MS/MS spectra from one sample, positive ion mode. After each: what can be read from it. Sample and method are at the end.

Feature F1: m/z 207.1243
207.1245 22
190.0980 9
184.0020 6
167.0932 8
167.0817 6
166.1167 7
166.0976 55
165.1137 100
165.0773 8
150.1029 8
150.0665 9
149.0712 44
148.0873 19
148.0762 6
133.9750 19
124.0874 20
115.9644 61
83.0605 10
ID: The ion is C10H15N4O+. (p = 0.99). RT = 387 s.
Fragment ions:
  83.0605 C4H7N2+
  124.0874 C6H10N3+
  148.0762 C9H10NO+
  148.0873 C8H10N3+
  149.0712 C8H9N2O+
  150.0665 C7H8N3O+
  150.1029 C8H12N3+
  165.0773 C7H9N4O+
  165.1137 C8H13N4+
  166.0976 C8H12N3O+
  167.0932 C7H11N4O+
  190.0980 C10H12N3O+
  207.1245 C10H15N4O+ precursor

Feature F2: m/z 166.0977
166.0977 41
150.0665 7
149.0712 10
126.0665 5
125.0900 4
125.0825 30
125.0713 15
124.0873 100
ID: The ion is C8H12N3O+. (p = 0.99). RT = 388 s.
Fragment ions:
  124.0873 C6H10N3+
  125.0713 C6H9N2O+
  126.0665 C5H8N3O+
  149.0712 C8H9N2O+
  150.0665 C7H8N3O+
  166.0977 C8H12N3O+ precursor

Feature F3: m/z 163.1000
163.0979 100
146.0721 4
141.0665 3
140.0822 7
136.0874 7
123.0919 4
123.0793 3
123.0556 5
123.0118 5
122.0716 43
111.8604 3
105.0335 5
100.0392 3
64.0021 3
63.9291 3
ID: The ion is C8H11N4+. (p = 0.92). RT = 389 s.
Fragment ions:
  122.0716 C6H8N3+
  123.0919 C7H11N2+
  136.0874 C7H10N3+
  146.0721 C8H8N3+
  163.0979 C8H11N4+ precursor

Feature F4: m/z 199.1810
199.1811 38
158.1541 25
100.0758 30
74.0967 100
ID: Likely formula C11H22N2O ([M+H]+, ion C11H23N2O+). Class: Organic carbonic acids and derivatives. (p = 0.95). RT = 390 s.
Fragment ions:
  74.0967 C4H12N+
  100.0758 C5H10NO+
  158.1541 C9H20NO+
  199.1811 C11H23N2O+ precursor
Possible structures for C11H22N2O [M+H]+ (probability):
  0.30 3-cyclohexyl-1,1-diethylurea, CCN(CC)C(=O)NC1CCCCC1
  0.70 other

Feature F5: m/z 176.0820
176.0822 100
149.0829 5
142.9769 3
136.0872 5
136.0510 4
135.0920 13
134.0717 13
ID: Likely formula C9H9N3O ([M+H]+, ion C9H10N3O+). (p = 0.91). RT = 391 s.
Fragment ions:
  134.0717 C7H8N3+
  136.0510 C6H6N3O+
  176.0822 C9H10N3O+ precursor
Possible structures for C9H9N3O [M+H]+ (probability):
  0.12 N-(3H-pyrrolo[3,2-b]pyridin-6-yl)acetamide, CC(=O)Nc1cnc2c(c1)N=CC2
  0.03 N-(7H-pyrrolo[2,3-c]pyridin-5-yl)acetamide, CC(=O)NC1=NCC2=NC=CC2=C1
  0.85 other

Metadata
Organism: Mus musculus
MS platform: Q Exactive
Material: blood plasma
Time: 10 weeks
Data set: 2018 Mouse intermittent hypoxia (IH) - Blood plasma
